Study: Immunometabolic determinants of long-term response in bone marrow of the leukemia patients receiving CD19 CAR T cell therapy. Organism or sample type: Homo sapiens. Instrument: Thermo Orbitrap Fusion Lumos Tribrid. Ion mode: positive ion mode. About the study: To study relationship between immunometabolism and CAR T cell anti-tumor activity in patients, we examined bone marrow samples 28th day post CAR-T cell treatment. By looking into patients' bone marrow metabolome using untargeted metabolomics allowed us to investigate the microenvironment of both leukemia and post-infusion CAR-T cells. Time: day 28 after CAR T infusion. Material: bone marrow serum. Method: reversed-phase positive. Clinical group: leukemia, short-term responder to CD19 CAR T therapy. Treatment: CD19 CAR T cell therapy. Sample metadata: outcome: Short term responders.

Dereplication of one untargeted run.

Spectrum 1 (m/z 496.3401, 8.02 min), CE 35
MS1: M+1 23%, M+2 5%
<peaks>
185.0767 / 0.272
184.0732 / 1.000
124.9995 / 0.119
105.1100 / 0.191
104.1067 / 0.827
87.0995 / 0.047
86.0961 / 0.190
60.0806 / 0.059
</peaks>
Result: Fragments are those of a lysophosphatidylcholine. Mass fits LPC 16:0, C24H50NO7P, as [M+H]+.
Peak formulas, by exact mass: m/z 184.0732 C5H15NO4P+; m/z 124.9995 C2H6O4P+; m/z 104.1067 C5H14NO+; m/z 86.0961 C5H12N+; m/z 60.0806 C3H10N+

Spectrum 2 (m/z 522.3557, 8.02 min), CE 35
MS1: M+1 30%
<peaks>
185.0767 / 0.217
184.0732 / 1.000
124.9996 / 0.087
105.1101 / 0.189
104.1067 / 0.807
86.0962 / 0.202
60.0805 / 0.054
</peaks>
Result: LPC 18:1, C26H52NO7P, [M+H]+; lysophosphatidylcholine by its class-specific fragments.
Peak formulas, by exact mass: m/z 184.0732 C5H15NO4P+; m/z 124.9996 C2H6O4P+; m/z 104.1067 C5H14NO+; m/z 86.0962 C5H12N+; m/z 60.0805 C3H10N+

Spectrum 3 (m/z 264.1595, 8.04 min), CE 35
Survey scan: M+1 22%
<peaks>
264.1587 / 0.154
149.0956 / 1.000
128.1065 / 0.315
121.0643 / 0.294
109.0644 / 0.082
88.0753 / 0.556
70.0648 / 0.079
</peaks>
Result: The ion is C15H22NO3+. Likely class: Organooxygen compounds.
Peak formulas, by exact mass: m/z 264.1587 C15H22NO3+ precursor; m/z 149.0956 C10H13O+; m/z 128.1065 C7H14NO+; m/z 121.0643 C8H9O+; m/z 109.0644 C7H9O+; m/z 88.0753 C4H10NO+; m/z 70.0648 C4H8N+

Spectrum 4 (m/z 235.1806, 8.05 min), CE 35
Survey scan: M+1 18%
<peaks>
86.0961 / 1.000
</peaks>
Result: C14H23N2O+; most likely C14H22N2O as [M+H]+. No structure assigned.
Peak formulas, by exact mass: m/z 86.0961 C5H12N+

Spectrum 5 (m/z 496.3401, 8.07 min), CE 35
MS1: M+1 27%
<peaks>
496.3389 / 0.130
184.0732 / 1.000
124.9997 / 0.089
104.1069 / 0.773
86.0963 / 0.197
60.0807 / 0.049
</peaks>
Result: [M+H]+ of LPC 16:0, C24H50NO7P (rule-based lipid annotation).
Peak formulas, by exact mass: m/z 496.3389 C24H51NO7P+ precursor; m/z 184.0732 C5H15NO4P+; m/z 124.9997 C2H6O4P+; m/z 104.1069 C5H14NO+; m/z 86.0963 C5H12N+; m/z 60.0807 C3H10N+

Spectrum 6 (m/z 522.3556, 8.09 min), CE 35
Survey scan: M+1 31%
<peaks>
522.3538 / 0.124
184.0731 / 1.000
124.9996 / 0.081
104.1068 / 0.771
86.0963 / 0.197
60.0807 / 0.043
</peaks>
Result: Level 3: LPC 18:1 | C26H52NO7P | [M+H]+.
Peak formulas, by exact mass: m/z 522.3538 C26H53NO7P+ precursor; m/z 184.0731 C5H15NO4P+; m/z 124.9996 C2H6O4P+; m/z 104.1068 C5H14NO+; m/z 86.0963 C5H12N+; m/z 60.0807 C3H10N+

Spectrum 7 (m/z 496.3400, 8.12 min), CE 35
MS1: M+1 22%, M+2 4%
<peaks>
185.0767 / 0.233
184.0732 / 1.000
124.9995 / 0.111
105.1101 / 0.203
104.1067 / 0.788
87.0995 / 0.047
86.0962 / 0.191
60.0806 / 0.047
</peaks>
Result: Fragments are those of a lysophosphatidylcholine. Mass fits LPC 16:0, C24H50NO7P, as [M+H]+.
Peak formulas, by exact mass: m/z 184.0732 C5H15NO4P+; m/z 124.9995 C2H6O4P+; m/z 104.1067 C5H14NO+; m/z 86.0962 C5H12N+; m/z 60.0806 C3H10N+

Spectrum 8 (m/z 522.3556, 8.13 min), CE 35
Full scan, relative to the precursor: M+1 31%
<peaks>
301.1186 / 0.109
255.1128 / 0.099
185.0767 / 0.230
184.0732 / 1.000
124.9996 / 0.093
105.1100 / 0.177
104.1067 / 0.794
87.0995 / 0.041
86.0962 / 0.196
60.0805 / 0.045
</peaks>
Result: LPC 18:1, C26H52NO7P, [M+H]+; lysophosphatidylcholine by its class-specific fragments.
Peak formulas, by exact mass: m/z 255.1128 C13H20O3P+; m/z 184.0732 C5H15NO4P+; m/z 124.9996 C2H6O4P+; m/z 104.1067 C5H14NO+; m/z 86.0962 C5H12N+; m/z 60.0805 C3H10N+

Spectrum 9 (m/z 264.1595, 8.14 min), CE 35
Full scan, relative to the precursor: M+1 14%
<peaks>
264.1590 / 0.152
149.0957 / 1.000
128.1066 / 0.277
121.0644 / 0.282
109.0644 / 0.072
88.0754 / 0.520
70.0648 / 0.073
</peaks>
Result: C15H22NO3+; most likely C15H21NO3 as [M+H]+. No structure assigned. Likely class: Organooxygen compounds.
Chance of each structure for C15H21NO3 [M+H]+: 1-(4-methoxyphenyl)-2-methyl-2-morpholin-4-ylpropan-1-one, COc1ccc(C(=O)C(C)(C)N2CCOCC2)cc1, p=0.49; 1-(3-methoxyphenyl)-2-methyl-2-morpholin-4-ylpropan-1-one, COc1cccc(C(=O)C(C)(C)N2CCOCC2)c1, p=0.26; something else, p=0.25
Peak formulas, by exact mass: m/z 264.1590 C15H22NO3+ precursor; m/z 149.0957 C10H13O+; m/z 128.1066 C7H14NO+; m/z 121.0644 C8H9O+; m/z 109.0644 C7H9O+; m/z 88.0754 C4H10NO+; m/z 70.0648 C4H8N+

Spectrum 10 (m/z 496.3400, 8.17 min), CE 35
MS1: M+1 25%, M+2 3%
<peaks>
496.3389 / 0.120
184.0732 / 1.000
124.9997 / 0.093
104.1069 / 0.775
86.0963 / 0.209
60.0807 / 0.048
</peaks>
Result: [M+H]+ of LPC 16:0, C24H50NO7P (rule-based lipid annotation). Branching and the place of the chain on the backbone are not determined.
Peak formulas, by exact mass: m/z 496.3389 C24H51NO7P+ precursor; m/z 184.0732 C5H15NO4P+; m/z 124.9997 C2H6O4P+; m/z 104.1069 C5H14NO+; m/z 86.0963 C5H12N+; m/z 60.0807 C3H10N+

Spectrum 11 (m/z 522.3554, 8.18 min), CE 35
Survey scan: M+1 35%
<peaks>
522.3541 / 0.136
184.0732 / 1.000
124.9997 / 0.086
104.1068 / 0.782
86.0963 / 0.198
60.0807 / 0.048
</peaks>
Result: LPC 18:1, C26H52NO7P, [M+H]+; lysophosphatidylcholine by its class-specific fragments.
Peak formulas, by exact mass: m/z 522.3541 C26H53NO7P+ precursor; m/z 184.0732 C5H15NO4P+; m/z 124.9997 C2H6O4P+; m/z 104.1068 C5H14NO+; m/z 86.0963 C5H12N+; m/z 60.0807 C3H10N+

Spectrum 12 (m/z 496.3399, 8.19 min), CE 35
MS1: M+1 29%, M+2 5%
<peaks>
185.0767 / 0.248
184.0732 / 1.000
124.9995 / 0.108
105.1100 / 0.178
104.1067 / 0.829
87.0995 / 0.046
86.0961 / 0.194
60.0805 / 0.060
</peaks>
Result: Level 3: LPC 16:0 | C24H50NO7P | [M+H]+. Branching and the place of the chain on the backbone are not determined.
Peak formulas, by exact mass: m/z 184.0732 C5H15NO4P+; m/z 124.9995 C2H6O4P+; m/z 104.1067 C5H14NO+; m/z 86.0961 C5H12N+; m/z 60.0805 C3H10N+

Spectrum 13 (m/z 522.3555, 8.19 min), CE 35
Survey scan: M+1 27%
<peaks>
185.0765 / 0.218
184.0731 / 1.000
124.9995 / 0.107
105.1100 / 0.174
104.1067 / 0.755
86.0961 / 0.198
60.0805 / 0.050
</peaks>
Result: lysophosphatidylcholine; LPC 18:1; C26H52NO7P; [M+H]+. Double-bond position and branching are not determined.
Peak formulas, by exact mass: m/z 184.0731 C5H15NO4P+; m/z 124.9995 C2H6O4P+; m/z 104.1067 C5H14NO+; m/z 86.0961 C5H12N+; m/z 60.0805 C3H10N+

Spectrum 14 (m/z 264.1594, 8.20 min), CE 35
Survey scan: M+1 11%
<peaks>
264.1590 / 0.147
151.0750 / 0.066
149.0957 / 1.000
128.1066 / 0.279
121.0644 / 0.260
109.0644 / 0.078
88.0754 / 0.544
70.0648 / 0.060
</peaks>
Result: C15H22NO3+; most likely C15H21NO3 as [M+H]+. No structure assigned. Likely class: Organooxygen compounds.
Chance of each structure for C15H21NO3 [M+H]+: 1-(4-methoxyphenyl)-2-methyl-2-morpholin-4-ylpropan-1-one, COc1ccc(C(=O)C(C)(C)N2CCOCC2)cc1, p=0.49; 1-(3-methoxyphenyl)-2-methyl-2-morpholin-4-ylpropan-1-one, COc1cccc(C(=O)C(C)(C)N2CCOCC2)c1, p=0.26; something else, p=0.25
Peak formulas, by exact mass: m/z 264.1590 C15H22NO3+ precursor; m/z 151.0750 C9H11O2+; m/z 149.0957 C10H13O+; m/z 128.1066 C7H14NO+; m/z 121.0644 C8H9O+; m/z 109.0644 C7H9O+; m/z 88.0754 C4H10NO+; m/z 70.0648 C4H8N+

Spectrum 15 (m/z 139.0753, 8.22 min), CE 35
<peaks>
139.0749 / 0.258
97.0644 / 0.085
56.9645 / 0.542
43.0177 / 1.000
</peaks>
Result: C8H11O2+; most likely C8H10O2 as [M+H]+. No structure assigned.
Chance of each structure for C8H10O2 [M+H]+: 3-Acetyl-2,5-dimethylfuran, CC(=O)c1cc(C)oc1C, p=0.36; 2-Acetyl-3,5-dimethylfuran, CC(=O)c1oc(C)cc1C, p=0.04; 1-(4-methylfuran-2-yl)propan-2-one, CC(=O)Cc1cc(C)co1, p=0.03; something else, p=0.57
Peak formulas, by exact mass: m/z 139.0749 C8H11O2+ precursor; m/z 97.0644 C6H9O+ (loss of C2H2O); m/z 43.0177 C2H3O+ (loss of C6H8O)

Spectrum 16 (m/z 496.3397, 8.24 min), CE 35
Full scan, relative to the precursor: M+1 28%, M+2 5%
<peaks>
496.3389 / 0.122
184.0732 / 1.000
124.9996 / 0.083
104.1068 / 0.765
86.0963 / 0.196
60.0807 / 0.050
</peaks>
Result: lysophosphatidylcholine; LPC 16:0; C24H50NO7P; [M+H]+. Branching and the place of the chain on the backbone are not determined.
Peak formulas, by exact mass: m/z 496.3389 C24H51NO7P+ precursor; m/z 184.0732 C5H15NO4P+; m/z 124.9996 C2H6O4P+; m/z 104.1068 C5H14NO+; m/z 86.0963 C5H12N+; m/z 60.0807 C3H10N+

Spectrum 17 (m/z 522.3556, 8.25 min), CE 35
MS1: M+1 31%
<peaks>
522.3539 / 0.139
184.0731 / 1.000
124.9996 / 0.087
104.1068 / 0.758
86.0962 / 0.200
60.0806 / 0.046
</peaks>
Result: [M+H]+ of LPC 18:1, C26H52NO7P (rule-based lipid annotation).
Peak formulas, by exact mass: m/z 522.3539 C26H53NO7P+ precursor; m/z 184.0731 C5H15NO4P+; m/z 124.9996 C2H6O4P+; m/z 104.1068 C5H14NO+; m/z 86.0962 C5H12N+; m/z 60.0806 C3H10N+

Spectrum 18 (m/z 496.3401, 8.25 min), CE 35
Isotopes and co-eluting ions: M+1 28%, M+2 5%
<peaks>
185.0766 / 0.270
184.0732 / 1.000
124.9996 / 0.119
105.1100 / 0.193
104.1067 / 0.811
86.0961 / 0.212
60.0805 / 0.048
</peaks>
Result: lysophosphatidylcholine; LPC 16:0; C24H50NO7P; [M+H]+.
Peak formulas, by exact mass: m/z 184.0732 C5H15NO4P+; m/z 124.9996 C2H6O4P+; m/z 104.1067 C5H14NO+; m/z 86.0961 C5H12N+; m/z 60.0805 C3H10N+

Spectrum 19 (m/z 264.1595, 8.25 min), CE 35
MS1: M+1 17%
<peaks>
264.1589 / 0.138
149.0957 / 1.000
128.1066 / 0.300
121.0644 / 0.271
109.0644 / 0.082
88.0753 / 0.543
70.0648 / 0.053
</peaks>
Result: The ion is C15H22NO3+. Likely class: Organooxygen compounds.
Peak formulas, by exact mass: m/z 264.1589 C15H22NO3+ precursor; m/z 149.0957 C10H13O+; m/z 128.1066 C7H14NO+; m/z 121.0644 C8H9O+; m/z 109.0644 C7H9O+; m/z 88.0753 C4H10NO+; m/z 70.0648 C4H8N+

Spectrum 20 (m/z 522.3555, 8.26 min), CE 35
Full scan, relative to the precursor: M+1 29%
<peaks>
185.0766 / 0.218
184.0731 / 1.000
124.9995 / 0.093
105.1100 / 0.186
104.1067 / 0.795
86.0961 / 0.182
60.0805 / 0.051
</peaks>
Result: LPC 18:1, C26H52NO7P, [M+H]+; lysophosphatidylcholine by its class-specific fragments.
Peak formulas, by exact mass: m/z 184.0731 C5H15NO4P+; m/z 124.9995 C2H6O4P+; m/z 104.1067 C5H14NO+; m/z 86.0961 C5H12N+; m/z 60.0805 C3H10N+

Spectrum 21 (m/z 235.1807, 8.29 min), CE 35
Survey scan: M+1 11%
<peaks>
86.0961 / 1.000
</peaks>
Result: C14H23N2O+; most likely C14H22N2O as [M+H]+. No structure assigned.
Peak formulas, by exact mass: m/z 86.0961 C5H12N+

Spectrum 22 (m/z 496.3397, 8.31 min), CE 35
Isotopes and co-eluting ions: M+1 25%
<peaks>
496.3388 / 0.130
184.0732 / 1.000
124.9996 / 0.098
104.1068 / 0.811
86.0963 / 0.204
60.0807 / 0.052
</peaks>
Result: [M+H]+ of LPC 16:0, C24H50NO7P (rule-based lipid annotation).
Peak formulas, by exact mass: m/z 496.3388 C24H51NO7P+ precursor; m/z 184.0732 C5H15NO4P+; m/z 124.9996 C2H6O4P+; m/z 104.1068 C5H14NO+; m/z 86.0963 C5H12N+; m/z 60.0807 C3H10N+

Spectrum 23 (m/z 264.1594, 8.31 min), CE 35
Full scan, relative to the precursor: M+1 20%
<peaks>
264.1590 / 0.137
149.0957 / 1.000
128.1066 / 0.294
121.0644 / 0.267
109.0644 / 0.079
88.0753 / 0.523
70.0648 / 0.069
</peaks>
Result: The ion is C15H22NO3+.
Peak formulas, by exact mass: m/z 264.1590 C15H22NO3+ precursor; m/z 149.0957 C10H13O+; m/z 128.1066 C7H14NO+; m/z 121.0644 C8H9O+; m/z 109.0644 C7H9O+; m/z 88.0753 C4H10NO+; m/z 70.0648 C4H8N+

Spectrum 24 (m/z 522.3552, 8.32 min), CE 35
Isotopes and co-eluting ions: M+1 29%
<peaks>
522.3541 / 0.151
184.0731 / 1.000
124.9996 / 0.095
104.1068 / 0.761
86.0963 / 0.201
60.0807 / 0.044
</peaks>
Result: Lipid: LPC 18:1 (C26H52NO7P, [M+H]+).
Peak formulas, by exact mass: m/z 522.3541 C26H53NO7P+ precursor; m/z 184.0731 C5H15NO4P+; m/z 124.9996 C2H6O4P+; m/z 104.1068 C5H14NO+; m/z 86.0963 C5H12N+; m/z 60.0807 C3H10N+

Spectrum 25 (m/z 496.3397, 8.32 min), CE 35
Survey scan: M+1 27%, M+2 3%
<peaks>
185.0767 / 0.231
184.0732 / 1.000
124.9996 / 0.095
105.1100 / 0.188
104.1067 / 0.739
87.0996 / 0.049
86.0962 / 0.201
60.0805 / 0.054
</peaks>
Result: lysophosphatidylcholine; LPC 16:0; C24H50NO7P; [M+H]+.
Peak formulas, by exact mass: m/z 184.0732 C5H15NO4P+; m/z 124.9996 C2H6O4P+; m/z 104.1067 C5H14NO+; m/z 86.0962 C5H12N+; m/z 60.0805 C3H10N+

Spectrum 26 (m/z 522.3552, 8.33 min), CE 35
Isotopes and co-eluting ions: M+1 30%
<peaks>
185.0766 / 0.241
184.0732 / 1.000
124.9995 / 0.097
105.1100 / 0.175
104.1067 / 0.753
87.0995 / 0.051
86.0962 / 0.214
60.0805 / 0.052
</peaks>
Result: Fragments are those of a lysophosphatidylcholine. Mass fits LPC 18:1, C26H52NO7P, as [M+H]+.
Peak formulas, by exact mass: m/z 184.0732 C5H15NO4P+; m/z 124.9995 C2H6O4P+; m/z 104.1067 C5H14NO+; m/z 86.0962 C5H12N+; m/z 60.0805 C3H10N+

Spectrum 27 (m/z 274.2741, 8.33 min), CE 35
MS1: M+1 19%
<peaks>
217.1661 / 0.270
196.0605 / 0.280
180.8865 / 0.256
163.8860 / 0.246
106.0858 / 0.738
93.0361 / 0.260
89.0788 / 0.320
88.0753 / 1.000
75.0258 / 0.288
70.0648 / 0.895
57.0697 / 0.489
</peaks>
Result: The ion is C16H36NO2+.
Chance of each structure: Palmitic acid, CCCCCCCCCCCCCCCC(=O)O as [M+NH4]+, p=0.30; Lauryldiethanolamine, CCCCCCCCCCCCN(CCO)CCO as [M+H]+, p=0.16; something else, p=0.54
Peak formulas, by exact mass: m/z 106.0858 C4H12NO2+; m/z 88.0753 C4H10NO+; m/z 70.0648 C4H8N+; m/z 57.0697 C4H9+

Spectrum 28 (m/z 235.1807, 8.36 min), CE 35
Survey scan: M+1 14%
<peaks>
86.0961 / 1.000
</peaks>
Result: C14H23N2O+; most likely C14H22N2O as [M+H]+. No structure assigned.
Peak formulas, by exact mass: m/z 86.0961 C5H12N+

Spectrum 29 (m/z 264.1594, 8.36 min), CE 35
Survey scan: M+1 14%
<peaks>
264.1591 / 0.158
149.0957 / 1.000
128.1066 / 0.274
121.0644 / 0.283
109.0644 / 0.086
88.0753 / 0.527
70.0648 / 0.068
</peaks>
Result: The ion is C15H22NO3+. Likely class: Organooxygen compounds.
Peak formulas, by exact mass: m/z 264.1591 C15H22NO3+ precursor; m/z 149.0957 C10H13O+; m/z 128.1066 C7H14NO+; m/z 121.0644 C8H9O+; m/z 109.0644 C7H9O+; m/z 88.0753 C4H10NO+; m/z 70.0648 C4H8N+

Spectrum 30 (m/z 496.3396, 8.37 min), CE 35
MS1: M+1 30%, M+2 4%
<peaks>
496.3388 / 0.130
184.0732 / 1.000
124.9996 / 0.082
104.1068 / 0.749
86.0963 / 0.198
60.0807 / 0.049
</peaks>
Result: Level 3: LPC 16:0 | C24H50NO7P | [M+H]+.
Peak formulas, by exact mass: m/z 496.3388 C24H51NO7P+ precursor; m/z 184.0732 C5H15NO4P+; m/z 124.9996 C2H6O4P+; m/z 104.1068 C5H14NO+; m/z 86.0963 C5H12N+; m/z 60.0807 C3H10N+

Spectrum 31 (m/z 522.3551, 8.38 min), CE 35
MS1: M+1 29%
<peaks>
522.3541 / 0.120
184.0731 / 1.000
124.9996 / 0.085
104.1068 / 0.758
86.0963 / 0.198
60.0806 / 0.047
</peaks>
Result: [M+H]+ of LPC 18:1, C26H52NO7P (rule-based lipid annotation). Double-bond position and branching are not determined.
Peak formulas, by exact mass: m/z 522.3541 C26H53NO7P+ precursor; m/z 184.0731 C5H15NO4P+; m/z 124.9996 C2H6O4P+; m/z 104.1068 C5H14NO+; m/z 86.0963 C5H12N+; m/z 60.0806 C3H10N+

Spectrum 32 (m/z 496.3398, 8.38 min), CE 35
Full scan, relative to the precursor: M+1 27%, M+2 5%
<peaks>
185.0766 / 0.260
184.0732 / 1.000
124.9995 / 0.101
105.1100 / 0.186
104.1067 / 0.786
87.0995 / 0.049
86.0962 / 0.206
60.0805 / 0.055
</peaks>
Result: Level 3: LPC 16:0 | C24H50NO7P | [M+H]+.
Peak formulas, by exact mass: m/z 184.0732 C5H15NO4P+; m/z 124.9995 C2H6O4P+; m/z 104.1067 C5H14NO+; m/z 86.0962 C5H12N+; m/z 60.0805 C3H10N+

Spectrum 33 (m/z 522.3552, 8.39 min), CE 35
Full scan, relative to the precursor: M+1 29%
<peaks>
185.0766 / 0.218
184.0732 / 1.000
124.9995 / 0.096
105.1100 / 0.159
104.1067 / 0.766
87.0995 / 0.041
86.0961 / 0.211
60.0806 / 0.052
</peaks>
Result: Fragments are those of a lysophosphatidylcholine. Mass fits LPC 18:1, C26H52NO7P, as [M+H]+.
Peak formulas, by exact mass: m/z 184.0732 C5H15NO4P+; m/z 124.9995 C2H6O4P+; m/z 104.1067 C5H14NO+; m/z 86.0961 C5H12N+; m/z 60.0806 C3H10N+
